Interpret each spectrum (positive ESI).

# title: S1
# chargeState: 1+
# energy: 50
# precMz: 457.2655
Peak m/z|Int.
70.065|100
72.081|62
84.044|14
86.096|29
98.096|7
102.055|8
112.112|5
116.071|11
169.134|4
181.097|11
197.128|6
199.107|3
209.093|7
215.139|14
Ion formula C21H37N4O7+; adduct and structure open. Estimated probability 0.98. Observed at 6.2 min.
Peak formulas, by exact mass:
- 215.139 = C10H19N2O3+
- 209.093 = C10H13N2O3+
- 197.128 = C10H17N2O2+
- 181.097 = C9H13N2O2+
- 116.071 = C5H10NO2+
- 112.112 = C7H14N+
- 102.055 = C4H8NO2+
- 98.096 = C6H12N+
- 86.096 = C5H12N+
- 84.044 = C4H6NO+
- 72.081 = C4H10N+
- 70.065 = C4H8N+

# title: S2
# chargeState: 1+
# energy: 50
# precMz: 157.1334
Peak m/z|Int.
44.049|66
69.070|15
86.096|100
C8H17N2O+; most likely C8H16N2O as [M+H]+. No structure assigned. Estimated probability 0.88. Observed at 6.2 min.
Peak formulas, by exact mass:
- 86.096 = C5H12N+ (C3H5NO lost)
- 69.070 = C5H9+ (C3H8N2O lost)
- 44.049 = C2H6N+
Chance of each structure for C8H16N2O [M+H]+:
- 2-amino-N-cyclopentylpropanamide, CC(N)C(=O)NC1CCCC1 (6%)
- 2-amino-1-piperidin-1-ylpropan-1-one, CC(N)C(=O)N1CCCCC1 (4%)
- not listed (90%)

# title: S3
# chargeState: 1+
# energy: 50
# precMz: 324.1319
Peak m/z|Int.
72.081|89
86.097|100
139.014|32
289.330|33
Ion formula C13H23KN3O4+; adduct and structure open. Another ion of the same compound would help confirm this. Estimated probability 0.97. Observed at 6.2 min.
Peak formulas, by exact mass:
- 139.014 = C5H3N2O3+
- 86.097 = C5H12N+
- 72.081 = C4H10N+

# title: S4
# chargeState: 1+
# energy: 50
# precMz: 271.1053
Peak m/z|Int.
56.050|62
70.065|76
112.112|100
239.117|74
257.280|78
C10H20KN2O4+; most likely C10H20N2O4 as [M+K]+. No structure assigned. Class: Carboxylic acids and derivatives. Another ion of the same compound would help confirm this. Estimated probability 0.93. Observed at 6.5 min.
Peak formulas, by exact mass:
- 112.112 = C7H14N+
- 70.065 = C4H8N+
- 56.050 = C3H6N+

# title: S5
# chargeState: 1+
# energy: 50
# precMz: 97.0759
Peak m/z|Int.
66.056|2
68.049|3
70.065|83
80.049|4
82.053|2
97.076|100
C5H9N2+; most likely C5H8N2 as [M+H]+. No structure assigned. Estimated probability 0.86. Observed at 6.5 min.
Peak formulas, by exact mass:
- 97.076 = precursor
- 80.049 = C5H6N+ (NH3 lost)
- 70.065 = C4H8N+ (HCN lost)

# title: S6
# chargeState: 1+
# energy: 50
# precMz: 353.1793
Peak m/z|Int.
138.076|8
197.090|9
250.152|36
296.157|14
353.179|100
C14H26N4NaO5+; most likely C14H26N4O5 as [M+Na]+. No structure assigned. Estimated probability 0.98. Observed at 6.6 min.
Peak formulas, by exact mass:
- 353.179 = precursor
- 296.157 = C12H23N3NaO4+ (C2H3NO lost)
- 250.152 = C11H21N3NaO2+
- 197.090 = C7H14N2NaO3+
- 138.076 = C4H12NO4+
Chance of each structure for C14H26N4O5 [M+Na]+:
- CC(C)C(N)C(=O)NCC(=O)NC(C(=O)NCC(=O)O)C(C)C (in silico) (13%)
- CC(C)C(NC(=O)CN)C(=O)NC(C(=O)NCC(=O)O)C(C)C (in silico) (5%)
- not listed (82%)

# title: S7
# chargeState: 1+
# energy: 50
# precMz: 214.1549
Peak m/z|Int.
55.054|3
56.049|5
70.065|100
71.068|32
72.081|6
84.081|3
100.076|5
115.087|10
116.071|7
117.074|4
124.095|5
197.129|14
Ion formula C10H20N3O2+; adduct and structure open. Estimated probability 1.00. Observed at 6.6 min.
Peak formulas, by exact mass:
- 197.129 = C10H17N2O2+ (NH3 lost)
- 116.071 = C5H10NO2+ (C5H10N2 lost)
- 115.087 = C5H11N2O+ (C5H9NO lost)
- 100.076 = C5H10NO+
- 72.081 = C4H10N+
- 70.065 = C4H8N+
- 56.049 = C3H6N+

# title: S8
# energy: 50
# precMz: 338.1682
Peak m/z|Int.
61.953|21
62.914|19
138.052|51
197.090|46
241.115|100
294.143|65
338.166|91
Not annotated. Observed at 6.7 min.

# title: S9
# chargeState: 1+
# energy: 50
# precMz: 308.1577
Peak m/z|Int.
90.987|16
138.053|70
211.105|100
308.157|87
Ion formula C13H23N3NaO4+; adduct and structure open. Estimated probability 0.93. Observed at 6.7 min.
Peak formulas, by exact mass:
- 308.157 = precursor
- 211.105 = C8H16N2NaO3+ (C5H7NO lost)
- 138.053 = C5H9NNaO2+
Chance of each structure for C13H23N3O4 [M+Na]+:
- CC(C)CC(N)C(=O)NCC(=O)N1CCCC1C(=O)O (27%)
- CCN(CC)C(=O)C(C)NC(=O)N1CCCC1C(=O)O (9%)
- Val-Ala-Pro, CC(NC(=O)C(N)C(C)C)C(=O)N1CCCC1C(=O)O (5%)
- Gly-Leu-Pro, CC(C)CC(NC(=O)CN)C(=O)N1CCCC1C(=O)O (5%)
- not listed (54%)

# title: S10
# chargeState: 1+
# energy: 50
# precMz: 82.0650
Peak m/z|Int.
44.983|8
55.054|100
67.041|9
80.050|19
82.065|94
Ion formula C5H8N+; adduct and structure open. Class: Organonitrogen compounds. May be an in-source fragment. Estimated probability 1.00. Observed at 6.7 min.
Peak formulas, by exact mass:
- 82.065 = precursor
- 55.054 = C4H7+ (HCN lost)

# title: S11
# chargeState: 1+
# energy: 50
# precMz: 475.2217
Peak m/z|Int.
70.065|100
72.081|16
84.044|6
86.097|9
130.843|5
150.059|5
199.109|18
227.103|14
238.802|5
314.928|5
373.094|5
C20H35N4O7S+; most likely C20H34N4O7S as [M+H]+. No structure assigned. Estimated probability 0.98. Observed at 6.7 min.
Peak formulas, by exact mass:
- 227.103 = C10H15N2O4+
- 150.059 = C5H12NO2S+
- 86.097 = C5H12N+
- 84.044 = C4H6NO+
- 72.081 = C4H10N+
- 70.065 = C4H8N+
Chance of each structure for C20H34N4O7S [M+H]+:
- CSCCC(NC(=O)C(NC(=O)C(CCC(=O)O)NC(=O)C1CCCN1)C(C)C)C(=O)O (in silico) (21%)
- not listed (79%)

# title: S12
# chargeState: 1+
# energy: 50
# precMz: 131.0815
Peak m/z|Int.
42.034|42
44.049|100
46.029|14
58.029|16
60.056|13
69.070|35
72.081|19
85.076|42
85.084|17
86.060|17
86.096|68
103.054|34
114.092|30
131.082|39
C5H11N2O2+; most likely C5H10N2O2 as [M+H]+. No structure assigned. Estimated probability 0.94. Observed at 6.8 min.
Peak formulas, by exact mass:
- 131.082 = precursor
- 86.060 = C4H8NO+ (CH3NO lost)
- 85.076 = C4H9N2+ (CH2O2 lost)
- 72.081 = C4H10N+ (CHNO2 lost)
- 58.029 = C2H4NO+ (C3H7NO lost)
- 46.029 = CH4NO+ (C4H7NO lost)
- 44.049 = C2H6N+ (C3H5NO2 lost)
- 42.034 = C2H4N+ (C3H7NO2 lost)

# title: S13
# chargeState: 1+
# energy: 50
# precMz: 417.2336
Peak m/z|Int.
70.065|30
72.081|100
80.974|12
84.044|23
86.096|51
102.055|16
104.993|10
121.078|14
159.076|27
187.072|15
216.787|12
C18H33N4O7+; most likely C18H32N4O7 as [M+H]+. No structure assigned. Estimated probability 0.92. Observed at 6.9 min.
Peak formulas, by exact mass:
- 187.072 = C7H11N2O4+
- 159.076 = C6H11N2O3+
- 102.055 = C4H8NO2+
- 86.096 = C5H12N+
- 84.044 = C4H6NO+
- 72.081 = C4H10N+
- 70.065 = C4H8N+

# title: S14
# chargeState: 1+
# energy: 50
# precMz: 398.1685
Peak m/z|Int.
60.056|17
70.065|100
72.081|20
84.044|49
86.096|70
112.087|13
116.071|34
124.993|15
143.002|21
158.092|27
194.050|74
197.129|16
C16H29KN3O6+; most likely C16H29N3O6 as [M+K]+. No structure assigned. Another ion of the same compound would help confirm this. Estimated probability 0.92. Observed at 6.9 min.
Peak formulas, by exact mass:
- 197.129 = C10H17N2O2+
- 158.092 = C6H12N3O2+
- 116.071 = C5H10NO2+
- 112.087 = C5H10N3+
- 86.096 = C5H12N+
- 84.044 = C4H6NO+
- 72.081 = C4H10N+
- 70.065 = C4H8N+

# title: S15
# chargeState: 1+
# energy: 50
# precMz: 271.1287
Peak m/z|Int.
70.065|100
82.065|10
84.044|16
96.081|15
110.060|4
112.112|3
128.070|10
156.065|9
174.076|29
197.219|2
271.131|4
C12H19N2O5+; most likely C12H18N2O5 as [M+H]+. No structure assigned. Estimated probability 0.78. Observed at 7.0 min.
Peak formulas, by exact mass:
- 271.131 = precursor
- 174.076 = C7H12NO4+ (C5H7NO lost)
- 156.065 = C7H10NO3+
- 128.070 = C6H10NO2+
- 96.081 = C6H10N+
- 84.044 = C4H6NO+
- 82.065 = C5H8N+
- 70.065 = C4H8N+

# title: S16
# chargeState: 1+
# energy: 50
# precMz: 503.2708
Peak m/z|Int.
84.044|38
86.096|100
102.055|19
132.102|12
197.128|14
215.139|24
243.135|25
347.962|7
C22H39N4O9+; most likely C22H38N4O9 as [M+H]+. No structure assigned. Estimated probability 0.99. Observed at 7.0 min.
Peak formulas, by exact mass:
- 243.135 = C11H19N2O4+
- 215.139 = C10H19N2O3+
- 197.128 = C10H17N2O2+
- 132.102 = C6H14NO2+
- 102.055 = C4H8NO2+
- 86.096 = C5H12N+
- 84.044 = C4H6NO+

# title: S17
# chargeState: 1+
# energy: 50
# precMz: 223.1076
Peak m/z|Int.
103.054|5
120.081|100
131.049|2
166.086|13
Ion formula C11H15N2O3+; adduct and structure open. Class: Carboxylic acids and derivatives. Estimated probability 1.00. Observed at 7.0 min.
Peak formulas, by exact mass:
- 166.086 = C9H12NO2+ (C2H3NO lost)
- 120.081 = C8H10N+
- 103.054 = C8H7+

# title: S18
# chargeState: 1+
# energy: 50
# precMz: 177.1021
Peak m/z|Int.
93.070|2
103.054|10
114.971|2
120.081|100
Ion formula C10H13N2O+; adduct and structure open. May be an in-source fragment. Estimated probability 1.00. Observed at 7.1 min.
Peak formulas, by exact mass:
- 120.081 = C8H10N+ (C2H3NO lost)
- 103.054 = C8H7+ (C2H6N2O lost)

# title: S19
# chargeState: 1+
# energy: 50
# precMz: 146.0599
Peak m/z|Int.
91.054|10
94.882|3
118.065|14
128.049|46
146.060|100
Ion formula C9H8NO+; adduct and structure open. May be an in-source fragment. Estimated probability 1.00. Observed at 7.1 min.
Peak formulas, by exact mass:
- 146.060 = precursor
- 128.049 = C9H6N+ (H2O lost)
- 118.065 = C8H8N+ (CO lost)
- 91.054 = C7H7+ (C2HNO lost)

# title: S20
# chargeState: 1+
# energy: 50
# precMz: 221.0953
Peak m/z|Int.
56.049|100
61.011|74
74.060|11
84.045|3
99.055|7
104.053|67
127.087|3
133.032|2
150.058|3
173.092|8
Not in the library, but it fragments like Methionine (CSCCC(N)C(=O)O) offset by +71.0371 = +C3H5NO. That gives C8H16N2O3S ([M+H]+). Treat the relationship as a lead only. Observed at 7.1 min.
Peak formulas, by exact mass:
- 173.092 = C7H13N2O3+ (CH4S lost)
- 150.058 = C5H12NO2S+ (C3H5NO lost)
- 133.032 = C5H9O2S+ (C3H8N2O lost)
- 127.087 = C6H11N2O+ (C2H6O2S lost)
- 104.053 = C4H10NS+
- 84.045 = C4H6NO+
- 61.011 = C2H5S+
- 56.049 = C3H6N+

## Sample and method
Organism: Escherichia coli
Acquired on: Thermo Orbitrap Exploris 240
Strain: clinical isolate
Material: culture supernatant
Dose: 4x MIC
Time: 4 h
Project: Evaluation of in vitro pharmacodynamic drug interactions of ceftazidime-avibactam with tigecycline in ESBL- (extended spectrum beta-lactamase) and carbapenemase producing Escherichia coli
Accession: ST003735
